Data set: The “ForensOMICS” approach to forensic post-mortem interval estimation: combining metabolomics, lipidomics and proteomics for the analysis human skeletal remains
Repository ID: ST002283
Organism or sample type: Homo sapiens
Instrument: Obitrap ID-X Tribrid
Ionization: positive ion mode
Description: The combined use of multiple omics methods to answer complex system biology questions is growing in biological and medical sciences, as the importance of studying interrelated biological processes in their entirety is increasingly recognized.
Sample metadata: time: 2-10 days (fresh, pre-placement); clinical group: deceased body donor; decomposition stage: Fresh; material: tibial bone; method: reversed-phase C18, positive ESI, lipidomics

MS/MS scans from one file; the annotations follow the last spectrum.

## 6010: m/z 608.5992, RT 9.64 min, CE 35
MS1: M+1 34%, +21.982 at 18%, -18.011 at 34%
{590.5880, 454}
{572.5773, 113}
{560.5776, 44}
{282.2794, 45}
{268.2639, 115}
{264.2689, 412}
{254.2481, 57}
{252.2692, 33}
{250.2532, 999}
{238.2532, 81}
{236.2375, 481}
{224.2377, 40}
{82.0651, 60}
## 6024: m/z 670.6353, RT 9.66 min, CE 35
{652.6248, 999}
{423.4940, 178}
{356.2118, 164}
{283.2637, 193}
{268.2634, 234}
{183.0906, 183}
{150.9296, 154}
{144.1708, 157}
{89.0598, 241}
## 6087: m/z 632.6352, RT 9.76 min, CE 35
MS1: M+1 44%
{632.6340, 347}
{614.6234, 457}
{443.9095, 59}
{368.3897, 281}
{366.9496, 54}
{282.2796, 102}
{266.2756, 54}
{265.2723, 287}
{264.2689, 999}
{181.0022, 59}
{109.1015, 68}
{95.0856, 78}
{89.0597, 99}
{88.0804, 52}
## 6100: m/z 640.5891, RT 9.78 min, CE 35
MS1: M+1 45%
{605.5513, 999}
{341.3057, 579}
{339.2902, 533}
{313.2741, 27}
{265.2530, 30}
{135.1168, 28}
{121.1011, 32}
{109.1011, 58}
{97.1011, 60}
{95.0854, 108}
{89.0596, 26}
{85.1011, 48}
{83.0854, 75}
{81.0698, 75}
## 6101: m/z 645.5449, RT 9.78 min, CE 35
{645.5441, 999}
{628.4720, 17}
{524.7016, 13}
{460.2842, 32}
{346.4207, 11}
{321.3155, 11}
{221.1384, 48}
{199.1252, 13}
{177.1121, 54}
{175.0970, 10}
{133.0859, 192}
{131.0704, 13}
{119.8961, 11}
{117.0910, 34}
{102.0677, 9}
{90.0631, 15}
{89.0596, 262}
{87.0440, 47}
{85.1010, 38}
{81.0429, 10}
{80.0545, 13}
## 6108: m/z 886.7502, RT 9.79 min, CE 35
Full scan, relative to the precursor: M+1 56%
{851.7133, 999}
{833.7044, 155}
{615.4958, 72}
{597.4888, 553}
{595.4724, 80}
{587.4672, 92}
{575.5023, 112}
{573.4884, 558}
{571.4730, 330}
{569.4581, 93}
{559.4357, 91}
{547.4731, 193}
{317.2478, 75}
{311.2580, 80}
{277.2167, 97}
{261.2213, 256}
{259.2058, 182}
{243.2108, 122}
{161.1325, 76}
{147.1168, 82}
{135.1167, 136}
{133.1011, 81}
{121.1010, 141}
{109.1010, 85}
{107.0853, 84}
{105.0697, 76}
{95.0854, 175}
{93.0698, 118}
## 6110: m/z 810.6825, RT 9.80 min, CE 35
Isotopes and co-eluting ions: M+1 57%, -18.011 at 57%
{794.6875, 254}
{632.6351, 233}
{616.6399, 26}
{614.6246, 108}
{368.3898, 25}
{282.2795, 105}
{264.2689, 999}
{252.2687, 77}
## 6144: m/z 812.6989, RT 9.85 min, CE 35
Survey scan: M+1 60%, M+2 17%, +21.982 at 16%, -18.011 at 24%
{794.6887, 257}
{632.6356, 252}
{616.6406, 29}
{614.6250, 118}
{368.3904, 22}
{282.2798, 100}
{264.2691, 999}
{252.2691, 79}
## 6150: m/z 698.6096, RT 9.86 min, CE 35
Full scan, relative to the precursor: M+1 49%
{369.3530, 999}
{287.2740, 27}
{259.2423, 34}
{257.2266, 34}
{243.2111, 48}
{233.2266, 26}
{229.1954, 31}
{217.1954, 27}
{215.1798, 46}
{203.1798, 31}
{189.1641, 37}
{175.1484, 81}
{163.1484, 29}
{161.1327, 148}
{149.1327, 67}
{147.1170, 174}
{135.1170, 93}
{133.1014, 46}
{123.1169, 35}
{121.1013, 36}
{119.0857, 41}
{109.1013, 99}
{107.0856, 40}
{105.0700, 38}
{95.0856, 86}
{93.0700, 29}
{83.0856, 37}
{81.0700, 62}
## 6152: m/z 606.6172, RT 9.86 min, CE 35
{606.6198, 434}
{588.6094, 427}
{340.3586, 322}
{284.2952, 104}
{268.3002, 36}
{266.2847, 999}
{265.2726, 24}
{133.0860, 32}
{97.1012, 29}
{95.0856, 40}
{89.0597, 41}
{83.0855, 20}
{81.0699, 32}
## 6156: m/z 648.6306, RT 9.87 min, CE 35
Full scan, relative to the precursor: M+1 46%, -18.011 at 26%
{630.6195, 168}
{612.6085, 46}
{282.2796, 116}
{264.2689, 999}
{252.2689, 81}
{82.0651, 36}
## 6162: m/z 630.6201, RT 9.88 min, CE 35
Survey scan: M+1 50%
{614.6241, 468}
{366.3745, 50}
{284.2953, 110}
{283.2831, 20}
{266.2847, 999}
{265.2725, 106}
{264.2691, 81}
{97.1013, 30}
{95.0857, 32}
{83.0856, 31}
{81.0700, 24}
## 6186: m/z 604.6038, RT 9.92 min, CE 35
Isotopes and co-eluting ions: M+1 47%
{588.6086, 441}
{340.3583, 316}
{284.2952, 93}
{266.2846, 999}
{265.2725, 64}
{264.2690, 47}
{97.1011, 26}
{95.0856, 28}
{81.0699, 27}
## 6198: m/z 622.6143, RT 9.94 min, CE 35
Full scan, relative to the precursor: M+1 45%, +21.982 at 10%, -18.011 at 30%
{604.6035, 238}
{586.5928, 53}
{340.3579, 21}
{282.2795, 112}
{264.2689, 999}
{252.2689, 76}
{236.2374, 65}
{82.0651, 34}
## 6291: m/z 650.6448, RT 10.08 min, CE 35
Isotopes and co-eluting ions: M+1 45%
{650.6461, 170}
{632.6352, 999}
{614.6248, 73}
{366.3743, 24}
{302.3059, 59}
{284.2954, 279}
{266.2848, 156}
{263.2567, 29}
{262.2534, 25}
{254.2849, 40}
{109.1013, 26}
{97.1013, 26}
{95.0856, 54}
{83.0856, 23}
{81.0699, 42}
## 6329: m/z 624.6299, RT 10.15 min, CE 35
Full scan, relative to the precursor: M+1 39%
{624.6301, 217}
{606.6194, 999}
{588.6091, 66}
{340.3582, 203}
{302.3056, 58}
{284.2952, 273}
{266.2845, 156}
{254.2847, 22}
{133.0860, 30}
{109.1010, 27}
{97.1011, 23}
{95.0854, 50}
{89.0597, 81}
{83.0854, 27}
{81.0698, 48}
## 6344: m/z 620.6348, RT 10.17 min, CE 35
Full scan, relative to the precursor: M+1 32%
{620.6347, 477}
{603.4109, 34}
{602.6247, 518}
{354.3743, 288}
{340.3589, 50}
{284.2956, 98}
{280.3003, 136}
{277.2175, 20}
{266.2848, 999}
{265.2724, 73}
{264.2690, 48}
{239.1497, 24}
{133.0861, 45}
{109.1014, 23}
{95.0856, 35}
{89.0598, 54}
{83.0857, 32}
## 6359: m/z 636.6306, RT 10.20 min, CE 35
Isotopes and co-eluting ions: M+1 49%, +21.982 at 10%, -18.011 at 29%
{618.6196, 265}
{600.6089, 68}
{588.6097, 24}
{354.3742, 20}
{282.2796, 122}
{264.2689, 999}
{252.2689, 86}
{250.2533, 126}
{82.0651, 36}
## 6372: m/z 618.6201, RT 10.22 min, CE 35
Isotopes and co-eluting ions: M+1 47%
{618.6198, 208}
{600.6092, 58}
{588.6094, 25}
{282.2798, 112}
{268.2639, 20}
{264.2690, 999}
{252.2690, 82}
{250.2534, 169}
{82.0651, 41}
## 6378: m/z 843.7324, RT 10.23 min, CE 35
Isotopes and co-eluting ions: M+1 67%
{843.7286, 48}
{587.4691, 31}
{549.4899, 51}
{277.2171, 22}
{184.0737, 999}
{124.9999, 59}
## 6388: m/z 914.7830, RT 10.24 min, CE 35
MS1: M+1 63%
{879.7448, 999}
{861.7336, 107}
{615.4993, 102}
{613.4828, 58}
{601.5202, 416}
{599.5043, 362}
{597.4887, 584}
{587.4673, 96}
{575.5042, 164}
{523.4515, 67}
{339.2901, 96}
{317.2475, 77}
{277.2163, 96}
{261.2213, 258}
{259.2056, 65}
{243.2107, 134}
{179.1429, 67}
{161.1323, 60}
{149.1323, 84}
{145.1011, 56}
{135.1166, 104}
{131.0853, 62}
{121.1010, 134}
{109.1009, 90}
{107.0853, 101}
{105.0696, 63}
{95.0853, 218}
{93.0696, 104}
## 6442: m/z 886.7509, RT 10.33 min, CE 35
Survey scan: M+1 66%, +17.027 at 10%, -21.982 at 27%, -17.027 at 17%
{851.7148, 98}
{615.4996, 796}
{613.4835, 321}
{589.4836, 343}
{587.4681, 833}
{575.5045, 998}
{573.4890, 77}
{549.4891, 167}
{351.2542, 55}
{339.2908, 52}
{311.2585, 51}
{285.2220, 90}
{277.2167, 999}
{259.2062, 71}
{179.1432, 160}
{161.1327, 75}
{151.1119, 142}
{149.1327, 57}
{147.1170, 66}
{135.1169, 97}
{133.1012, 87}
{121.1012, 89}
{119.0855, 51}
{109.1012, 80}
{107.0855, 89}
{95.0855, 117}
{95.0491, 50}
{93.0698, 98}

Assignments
6010 (608.5992): Cer 39:1;O2, C39H77NO3, [M+H]+; ceramide by its class-specific fragments. Only the total of carbons and double bonds is known.
Fragment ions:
  82.0651 C5H8N+
  224.2377 C15H30N+
  236.2375 C16H30N+
  238.2532 C16H32N+
  250.2532 C17H32N+
  254.2481 C16H32NO+
  264.2689 C18H34N+
  268.2639 C17H34NO+
  282.2794 C18H36NO+
  560.5776 C38H74NO+ (loss of CH4O2)
  572.5773 C39H74NO+ (loss of 2 H2O)
  590.5880 C39H76NO2+ (loss of H2O)
6024 (670.6353): Likely formula C41H83NO5 ([M+H]+, ion C41H84NO5+).
Fragment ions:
  268.2634 C17H34NO+
  283.2637 C18H35O2+
  423.4940 C30H63+
  652.6248 C41H82NO4+ (loss of H2O)
6087 (632.6352): Composition C42H82NO2+; not identified further.
Fragment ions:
  95.0856 C7H11+
  109.1015 C8H13+
  264.2689 C18H34N+
  282.2796 C18H36NO+
  368.3897 C24H50NO+
  614.6234 C42H80NO+ (loss of H2O)
  632.6340 precursor
6100 (640.5891): DG 18:0_18:1, C39H74O5, [M+NH4]+; diacylglycerol by its class-specific fragments. Double-bond positions are not determined.
Fragment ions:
  81.0698 C6H9+
  83.0854 C6H11+
  85.1011 C6H13+
  95.0854 C7H11+
  97.1011 C7H13+
  109.1011 C8H13+
  339.2902 C21H39O3+
  341.3057 C21H41O3+
  605.5513 C39H73O4+ (loss of H2O + NH3)
6101 (645.5449): Best ion formula, uncertain: C39H74NaO5+.
Fragment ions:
  85.1010 C6H13+
  87.0440 C4H7O2+
  117.0910 C6H13O2+
  131.0704 C6H11O3+
  321.3155 C22H41O+
  645.5441 precursor
6108 (886.7502): Likely formula C55H96O7 ([M+NH4]+, ion C55H100NO7+). Likely class: Glycerolipids.
Fragment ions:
  93.0698 C7H9+
  95.0854 C7H11+
  105.0697 C8H9+
  107.0853 C8H11+
  109.1010 C8H13+
  121.1010 C9H13+
  135.1167 C10H15+
  147.1168 C11H15+
  161.1325 C12H17+
  243.2108 C18H27+
  259.2058 C18H27O+
  261.2213 C18H29O+
  277.2167 C18H29O2+
  311.2580 C19H35O3+
  317.2478 C21H33O2+
  547.4731 C35H63O4+
  559.4357 C35H59O5+
  569.4581 C37H61O4+
  571.4730 C37H63O4+
  573.4884 C37H65O4+
  575.5023 C37H67O4+
  587.4672 C37H63O5+
  597.4888 C39H65O4+
  833.7044 C55H93O5+ (loss of 2 H2O + NH3)
  851.7133 C55H95O6+ (loss of H2O + NH3)
6110 (810.6825): Head-group and chain ions give hexosylceramide: HexCer 18:1;O2/24:1, C48H91NO8, [M+H]+. Double-bond positions are not determined.
Fragment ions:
  252.2687 C17H34N+
  264.2689 C18H34N+
  282.2795 C18H36NO+
  614.6246 C42H80NO+ (loss of C6H12O7)
  632.6351 C42H82NO2+ (loss of C6H10O6)
6144 (812.6989): Head-group and chain ions give hexosylceramide: HexCer 18:1;O2/24:0, C48H93NO8, [M+H]+.
Fragment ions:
  252.2691 C17H34N+
  264.2691 C18H34N+
  282.2798 C18H36NO+
  614.6250 C42H80NO+ (loss of C6H14O7)
  632.6356 C42H82NO2+ (loss of C6H12O6)
  794.6887 C48H92NO7+ (loss of H2O)
6150 (698.6096): Likely formula C45H76O4 ([M+NH4]+, ion C45H80NO4+).
Fragment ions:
  81.0700 C6H9+
  95.0856 C7H11+
  107.0856 C8H11+
  109.1013 C8H13+
  119.0857 C9H11+
  135.1170 C10H15+
  147.1170 C11H15+
  149.1327 C11H17+
  161.1327 C12H17+
  175.1484 C13H19+
  215.1798 C16H23+
  243.2111 C18H27+
  369.3530 C27H45+
6152 (606.6172): Composition C40H80NO2+; not identified further. Likely class: Sphingolipids.
Fragment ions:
  266.2847 C18H36N+
  284.2952 C18H38NO+
  340.3586 C22H46NO+
  588.6094 C40H78NO+ (loss of H2O)
  606.6198 precursor
Ranked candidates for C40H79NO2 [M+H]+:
  N-[(E,2S,3R)-3-hydroxyoctadec-4-en-2-yl]docosanamide, CCCCCCCCCCCCCC=CC(O)C(C)NC(=O)CCCCCCCCCCCCCCCCCCCCC: 0.43
  CCCCCCCCCCCCCC=CC(O)CCNC(=O)CCCCCCCCCCCCCCCCCCCCC (in silico): 0.03
  CCCCCCCCCCCCCC=CCC(CO)NC(=O)CCCCCCCCCCCCCCCCCCCCC (in silico): 0.03
  none of these: 0.51
6156 (648.6306): ceramide; Cer 18:1;O2/24:1; C42H81NO3; [M+H]+. Double-bond positions are not determined.
Fragment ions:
  252.2689 C17H34N+
  264.2689 C18H34N+
  282.2796 C18H36NO+
  612.6085 C42H78NO+ (loss of 2 H2O)
  630.6195 C42H80NO2+ (loss of H2O)
6162 (630.6201): Composition C42H80NO2+; not identified further.
Fragment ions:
  264.2691 C18H34N+
  266.2847 C18H36N+
  284.2953 C18H38NO+
  366.3745 C24H48NO+
6186 (604.6038): Composition C40H78NO2+; not identified further.
Fragment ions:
  264.2690 C18H34N+
  266.2846 C18H36N+
  284.2952 C18H38NO+
  340.3583 C22H46NO+
6198 (622.6143): Fragments are those of a ceramide. Mass fits Cer 18:1;O2/22:0, C40H79NO3, as [M+H]+.
Fragment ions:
  236.2374 C16H30N+
  252.2689 C17H34N+
  264.2689 C18H34N+
  282.2795 C18H36NO+
  586.5928 C40H76NO+ (loss of 2 H2O)
  604.6035 C40H78NO2+ (loss of H2O)
6291 (650.6448): Composition C42H84NO3+; not identified further. Likely class: Sphingolipids.
Fragment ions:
  81.0699 C6H9+
  95.0856 C7H11+
  266.2848 C18H36N+
  284.2954 C18H38NO+
  302.3059 C18H40NO2+
  614.6248 C42H80NO+ (loss of 2 H2O)
  632.6352 C42H82NO2+ (loss of H2O)
  650.6461 precursor
6329 (624.6299): C40H81NO3, seen as [M+H]+: Cer 40:0;O2. Sum composition; the individual chains are not resolved. Class: ceramide.
Fragment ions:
  95.0854 C7H11+
  97.1011 C7H13+
  109.1010 C8H13+
  254.2847 C17H36N+
  266.2845 C18H36N+
  284.2952 C18H38NO+
  302.3056 C18H40NO2+
  340.3582 C22H46NO+
  588.6091 C40H78NO+ (loss of 2 H2O)
  606.6194 C40H80NO2+ (loss of H2O)
  624.6301 precursor
6344 (620.6348): Composition C41H82NO2+; not identified further. Likely class: Sphingolipids.
Fragment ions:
  264.2690 C18H34N+
  266.2848 C18H36N+
  280.3003 C19H38N+
  284.2956 C18H38NO+
  340.3589 C22H46NO+
  354.3743 C23H48NO+
  602.6247 C41H80NO+ (loss of H2O)
  620.6347 precursor
6359 (636.6306): [M+H]+ of Cer 18:1;O2/23:0, C41H81NO3 (rule-based lipid annotation).
Fragment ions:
  250.2533 C17H32N+
  252.2689 C17H34N+
  264.2689 C18H34N+
  282.2796 C18H36NO+
  600.6089 C41H78NO+ (loss of 2 H2O)
  618.6196 C41H80NO2+ (loss of H2O)
6372 (618.6201): Composition C41H80NO2+; not identified further. Likely class: Sphingolipids.
Fragment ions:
  82.0651 C5H8N+
  250.2534 C17H32N+
  252.2690 C17H34N+
  264.2690 C18H34N+
  282.2798 C18H36NO+
  600.6092 C41H78NO+ (loss of H2O)
  618.6198 precursor
6378 (843.7324): SM 44:1;O2, C49H99N2O6P, [M+H]+; sphingomyelin by its class-specific fragments.
Fragment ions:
  124.9999 C2H6O4P+
  184.0737 C5H15NO4P+
  843.7286 precursor
6388 (914.7830): Likely formula C57H100O7 ([M+NH4]+, ion C57H104NO7+).
Fragment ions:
  93.0696 C7H9+
  95.0853 C7H11+
  105.0696 C8H9+
  107.0853 C8H11+
  109.1009 C8H13+
  121.1010 C9H13+
  131.0853 C10H11+
  135.1166 C10H15+
  145.1011 C11H13+
  149.1323 C11H17+
  161.1323 C12H17+
  179.1429 C12H19O+
  243.2107 C18H27+
  259.2056 C18H27O+
  261.2213 C18H29O+
  277.2163 C18H29O2+
  317.2475 C21H33O2+
  339.2901 C21H39O3+
  523.4515 C36H59O2+
  575.5042 C37H67O4+
  587.4673 C37H63O5+
  597.4887 C39H65O4+
  599.5043 C39H67O4+
  601.5202 C39H69O4+
  613.4828 C39H65O5+
  615.4993 C39H67O5+
  861.7336 C57H97O5+ (loss of 2 H2O + NH3)
  879.7448 C57H99O6+ (loss of H2O + NH3)
6442 (886.7509): Best ion formula, uncertain: C55H100NO7+.
Fragment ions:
  93.0698 C7H9+
  95.0491 C6H7O+
  95.0855 C7H11+
  107.0855 C8H11+
  109.1012 C8H13+
  119.0855 C9H11+
  121.1012 C9H13+
  135.1169 C10H15+
  147.1170 C11H15+
  149.1327 C11H17+
  151.1119 C10H15O+
  161.1327 C12H17+
  179.1432 C12H19O+
  259.2062 C18H27O+
  277.2167 C18H29O2+
  285.2220 C20H29O+
  311.2585 C19H35O3+
  339.2908 C21H39O3+
  351.2542 C21H35O4+
  549.4891 C35H65O4+
  573.4890 C37H65O4+
  575.5045 C37H67O4+
  587.4681 C37H63O5+
  589.4836 C37H65O5+
  613.4835 C39H65O5+
  615.4996 C39H67O5+
  851.7148 C55H95O6+ (loss of H2O + NH3)
